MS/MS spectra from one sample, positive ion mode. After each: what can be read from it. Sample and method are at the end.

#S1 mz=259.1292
105.110 3
184.084 14 C8H12N2O3+•
185.091 3 C8H13N2O3+
191.139 3
199.107 2 C9H15N2O3+
212.079 4 C9H12N2O4+•
213.087 9 C9H13N2O4+
223.108 5 C11H15N2O3+
244.106 25 C10H16N2O5+•
259.128 100 C11H19N2O5+ (precursor)
Interpretation: Ion C11H19N2O5+, likely [M+H]+ of C11H18N2O5; structure open. (p = 0.95). It comes off at 0.7 min.
Structure candidates for C11H18N2O5 [M+H]+, most likely first: aplysiapalythine C, CN=C1CC(O)(CO)CC(NCC(=O)O)=C1OC (0.29); COC1=C(NC=C(O)CO)CC(O)(CO)CC1=N (in silico) (0.06); not listed (0.65)

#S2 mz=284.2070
89.060 64 C4H9O2+
127.039 8 C6H7O3+
133.086 59 C6H13O3+
177.112 8
210.149 9
239.149 100 C10H23O6+
266.066 6
266.103 8
266.176 6
267.134 5
Interpretation: Ion C12H30NO6+, likely [M+NH4]+ of C12H26O6; structure open. (p = 0.90). It comes off at 0.7 min.
Structure candidates for C12H26O6 [M+NH4]+, most likely first: 3,6,9,12,15-Pentaoxaheptadecan-1-ol, CCOCCOCCOCCOCCOCCO (0.41); not listed (0.59)

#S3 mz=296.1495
105.070 4 C8H9+
132.081 5 C9H10N+
149.096 16 C10H13O+
165.091 17 C10H13O2+
191.107 9 C12H15O2+
192.102 10 C11H14NO2+
208.133 11 C12H18NO2+
238.108 10 C12H16NO4+
250.144 29 C14H20NO3+
296.149 100 C15H22NO5+ (precursor)
Interpretation: Ion C15H22NO5+, likely [M+H]+ of C15H21NO5; structure open. (p = 0.89). It comes off at 0.7 min.

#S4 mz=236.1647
84.045 3 C4H6NO+
105.070 8 C8H9+
126.055 9 C6H8NO2+
138.055 16 C7H8NO2+
144.066 5
168.066 4
186.076 3
204.087 4
218.154 19 C14H20NO+
236.166 100 C14H22NO2+ (precursor)
Interpretation: The ion is C14H22NO2+. (p = 0.99). It comes off at 0.8 min.

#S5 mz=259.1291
104.107 3 C5H14NO+
105.110 4
184.085 11 C8H12N2O3+•
185.092 3 C8H13N2O3+
212.079 3 C9H12N2O4+•
213.087 6 C9H13N2O4+
223.108 5 C11H15N2O3+
241.117 1
244.106 22 C10H16N2O5+•
259.129 100 C11H19N2O5+ (precursor)
Interpretation: Ion C11H19N2O5+, likely [M+H]+ of C11H18N2O5; structure open. (p = 0.98). It comes off at 0.8 min.
Structure candidates for C11H18N2O5 [M+H]+, most likely first: aplysiapalythine C, CN=C1CC(O)(CO)CC(NCC(=O)O)=C1OC (0.29); COC1=C(NC=C(O)CO)CC(O)(CO)CC1=N (in silico) (0.06); not listed (0.65)

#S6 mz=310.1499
88.039 40 C3H6NO2+
103.039 29 C4H7O3+
116.071 24 C5H10NO2+
130.086 24 C6H12NO2+
144.066 19 C6H10NO3+
148.097 38 C6H14NO3+
158.081 100 C7H12NO3+
218.102 61 C9H16NO5+
278.124 45 C11H20NO7+
293.113 34
Interpretation: Ion C12H24NO8+, likely [M+H]+ of C12H23NO8; structure open. (p = 0.94). It comes off at 0.8 min.

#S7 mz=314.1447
85.029 42 C4H5O2+
97.029 81 C5H5O2+
115.039 73 C5H7O3+
127.039 21 C6H7O3+
133.050 100 C5H9O4+
169.050 15 C8H9O4+
211.060 28 C10H11O5+
229.071 25 C10H13O6+
247.081 14 C10H15O7+
265.092 29 C10H17O8+
Interpretation: Ion C11H24NO9+, likely [M+NH4]+ of C11H20O9; structure open. (p = 0.98). It comes off at 0.9 min.

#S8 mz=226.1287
85.029 51 C4H5O2+
87.044 29 C4H7O2+
97.029 21 C5H5O2+
99.044 45 C5H7O2+
105.055 11 C4H9O3+
127.039 100 C6H7O3+
141.055 17 C7H9O3+
145.050 27 C6H9O4+
159.065 49 C7H11O4+
177.076 17 C7H13O5+
Interpretation: Ion C8H20NO6+, likely [M+NH4]+ of C8H16O6; structure open. Class: Organooxygen compounds. (p = 0.99). It comes off at 0.9 min.

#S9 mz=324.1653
85.029 10 C4H5O2+
87.044 25 C4H7O2+
98.060 18 C5H8NO+
116.071 34 C5H10NO2+
130.086 65 C6H12NO2+
146.081 15 C6H12NO3+
274.130 28 C12H20NO6+
292.139 100 C12H22NO7+
306.157 22
307.129 19
Interpretation: The ion is C13H26NO8+. (p = 1.00). It comes off at 0.9 min.

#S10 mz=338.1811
88.076 23 C4H10NO+
98.060 24 C5H8NO+
130.086 64 C6H12NO2+
144.102 27 C7H14NO2+
160.097 71 C7H14NO3+
174.113 37 C8H16NO3+
288.144 21 C13H22NO6+
306.155 100 C13H24NO7+
320.172 22
321.108 24
Interpretation: The ion is C14H28NO8+. (p = 1.00). It comes off at 0.9 min.

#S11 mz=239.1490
89.060 100 C4H9O2+
133.086 44 C6H13O3+
151.097 3
177.113 3
221.093 4
221.130 2
Interpretation: The ion is C10H23O6+. (p = 1.00). It comes off at 1.0 min.

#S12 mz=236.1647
105.070 6 C8H9+
111.044 3 C6H7O2+
126.055 5 C6H8NO2+
138.055 2 C7H8NO2+
168.066 3
176.107 3 C11H14NO+
204.087 3
218.120 5
218.154 16 C14H20NO+
236.165 100 C14H22NO2+ (precursor)
Interpretation: The ion is C14H22NO2+. (p = 0.96). It comes off at 1.0 min.

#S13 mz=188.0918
83.049 33 C5H7O+
84.045 78 C4H6NO+
85.029 60 C4H5O2+
110.060 19 C6H8NO+
111.044 68 C6H7O2+
126.055 84 C6H8NO2+
128.071 100 C6H10NO2+
146.081 27 C6H12NO3+
170.081 32 C8H12NO3+
188.092 19 C8H14NO4+ (precursor)
Interpretation: The ion is C8H14NO4+. Class: Organooxygen compounds. May be an in-source fragment. (p = 1.00). It comes off at 1.0 min.

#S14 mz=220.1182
83.049 29 C5H7O+
84.045 23 C4H6NO+
85.029 47 C4H5O2+
110.060 24 C6H8NO+
111.044 76 C6H7O2+
126.055 37 C6H8NO2+
128.071 100 C6H10NO2+
129.055 16 C6H9O3+
170.081 94 C8H12NO3+
188.092 41 C8H14NO4+
Interpretation: Ion C9H18NO5+, likely [M+H]+ of C9H17NO5; structure open. Class: Organooxygen compounds. (p = 0.99). It comes off at 1.0 min.

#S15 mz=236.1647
105.070 6 C8H9+
111.044 2 C6H7O2+
114.091 2 C6H12NO+
176.107 2 C11H14NO+
190.123 2 C12H16NO+
204.086 2
218.082 2
218.120 4
218.154 15 C14H20NO+
236.165 100 C14H22NO2+ (precursor)
Interpretation: The ion is C14H22NO2+. (p = 0.99). It comes off at 1.1 min.

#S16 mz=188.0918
84.045 33 C4H6NO+
86.060 19 C4H8NO+
111.044 30 C6H7O2+
114.055 28 C5H8NO2+
126.055 30 C6H8NO2+
128.071 100 C6H10NO2+
146.081 55 C6H12NO3+
156.066 29 C7H10NO3+
170.081 23 C8H12NO3+
188.092 18 C8H14NO4+ (precursor)
Interpretation: The ion is C8H14NO4+. May be an in-source fragment. (p = 1.00). It comes off at 1.1 min.

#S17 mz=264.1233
83.049 6 C5H7O+
85.029 6 C4H5O2+
104.071 8 C4H10NO2+
111.044 9 C6H7O2+
128.071 6 C6H10NO2+
144.066 27 C6H10NO3+
214.107 6 C10H16NO4+
232.117 11
246.111 9
264.124 100 C14H18NO4+ (precursor)
Interpretation: The ion is C14H18NO4+. (p = 1.00). It comes off at 1.1 min.

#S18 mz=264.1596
83.049 4 C5H7O+
85.029 5 C4H5O2+
104.071 6 C4H10NO2+
111.044 7 C6H7O2+
128.071 4 C6H10NO2+
129.055 4 C6H9O3+
144.066 19 C6H10NO3+
232.117 7
246.111 6
264.160 100 C15H22NO3+ (precursor)
Interpretation: The ion is C15H22NO3+. (p = 0.95). It comes off at 1.1 min.

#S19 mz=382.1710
84.045 11 C4H6NO+
98.060 14 C5H8NO+
111.044 9 C6H7O2+
126.055 49 C6H8NO2+
138.055 100 C7H8NO2+
144.066 53 C6H10NO3+
168.066 34 C8H10NO3+
186.076 53 C8H12NO4+
204.087 50 C8H14NO5+
365.135 11
Interpretation: Ion C15H28NO10+, likely [M+H]+ of C15H27NO10; structure open. Class: Organooxygen compounds. (p = 0.98). It comes off at 1.1 min.

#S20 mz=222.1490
97.028 2 C5H5O2+
105.070 28 C8H9+
111.044 2 C6H7O2+
158.082 2
162.092 2 C10H12NO+
176.106 3 C11H14NO+
204.065 5
204.102 9
204.139 4 C13H18NO+
222.149 100 C13H20NO2+ (precursor)
Interpretation: The ion is C13H20NO2+. (p = 1.00). It comes off at 1.1 min.

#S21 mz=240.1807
85.029 17 C4H5O2+
89.060 62 C4H9O2+
99.044 57 C5H7O2+
111.044 42 C6H7O2+
127.039 29
133.086 33
155.034 27
159.065 32
173.081 18
195.123 100 C8H19O5+
Interpretation: Ion C10H26NO5+, likely [M+NH4]+ of C10H22O5; structure open. (p = 0.91). It comes off at 1.2 min.

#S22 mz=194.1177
109.065 1
131.049 2 C9H7O+
134.097 2 C9H12N+
137.060 2 C8H9O2+
151.076 29 C9H11O2+
162.092 2 C10H12NO+
163.076 3 C10H11O2+
165.091 18 C10H13O2+
179.094 2
194.118 100 C11H16NO2+ (precursor)
Interpretation: The ion is C11H16NO2+. (p = 1.00). It comes off at 1.2 min.

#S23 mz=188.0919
84.045 20 C4H6NO+
86.060 16 C4H8NO+
111.044 16 C6H7O2+
114.055 33 C5H8NO2+
126.055 19 C6H8NO2+
128.071 100 C6H10NO2+
146.081 64 C6H12NO3+
156.066 32 C7H10NO3+
170.081 14 C8H12NO3+
188.092 14 C8H14NO4+ (precursor)
Interpretation: The ion is C8H14NO4+. (p = 1.00). It comes off at 1.2 min.

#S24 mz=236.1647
105.070 7 C8H9+
111.044 2 C6H7O2+
114.091 2 C6H12NO+
186.077 1
190.122 2 C12H16NO+
204.087 2
218.081 2
218.120 3
218.154 13 C14H20NO+
236.165 100 C14H22NO2+ (precursor)
Interpretation: The ion is C14H22NO2+. (p = 0.97). It comes off at 1.2 min.

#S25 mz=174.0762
86.060 7 C4H8NO+
88.076 4 C4H10NO+
96.044 9 C5H6NO+
100.039 42 C4H6NO2+
114.055 17 C5H8NO2+
128.071 26 C6H10NO2+
132.066 100 C5H10NO3+
142.050 35 C6H8NO3+
156.066 11 C7H10NO3+
174.076 11 C7H12NO4+ (precursor)
Interpretation: Ion C7H12NO4+, likely [M+H]+ of C7H11NO4; structure open. (p = 0.91). It comes off at 1.2 min.

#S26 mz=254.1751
87.044 3 C4H7O2+
127.039 10 C6H7O3+
155.034 3
169.049 3
187.060 3
218.154 3 C14H20NO+
236.091 5
236.128 3
236.165 6 C14H22NO2+
254.175 100 C14H24NO3+ (precursor)
Interpretation: The ion is C14H24NO3+. This ion alone may not settle the call. (p = 0.97). It comes off at 1.2 min.

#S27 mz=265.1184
111.044 4 C6H7O2+
126.055 8 C6H8NO2+
128.071 5 C6H10NO2+
170.081 12 C8H12NO3+
188.092 16 C8H14NO4+
219.115 3
221.129 3 C12H17N2O2+
247.108 31 C13H15N2O3+
247.144 8
265.119 100 C13H17N2O4+ (precursor)
Interpretation: The ion is C13H17N2O4+. (p = 0.99). It comes off at 1.2 min.

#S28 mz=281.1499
217.098 3 C12H13N2O2+
219.113 3 C12H15N2O2+
235.110 5
245.093 4
245.129 12 C14H17N2O2+
249.123 3 C13H17N2O3+
263.103 19
263.139 20 C14H19N2O3+
264.088 3
281.151 100 C14H21N2O4+ (precursor)
Interpretation: The ion is C14H21N2O4+. (p = 0.95). It comes off at 1.2 min.

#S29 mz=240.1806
89.060 57 C4H9O2+
99.044 54 C5H7O2+
113.060 13 C6H9O2+
127.039 29
133.086 34
141.055 15
159.065 33
173.081 19
195.123 100 C8H19O5+
222.149 15
Interpretation: Ion C10H26NO5+, likely [M+NH4]+ of C10H22O5; structure open. (p = 0.91). It comes off at 1.3 min.

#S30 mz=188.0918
84.045 13 C4H6NO+
86.060 17 C4H8NO+
96.044 13 C5H6NO+
111.044 11 C6H7O2+
114.055 37 C5H8NO2+
126.055 13 C6H8NO2+
128.071 100 C6H10NO2+
146.081 69 C6H12NO3+
156.066 36 C7H10NO3+
188.092 14 C8H14NO4+ (precursor)
Interpretation: The ion is C8H14NO4+. (p = 1.00). It comes off at 1.3 min.

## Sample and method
Source given for the study: Ocean Environmental Samples
Acquired on: Q Exactive
This injection: method: Q Exactive LC-MS
Dataset: 220420 PlumesBlooms EnvMetabOrbi
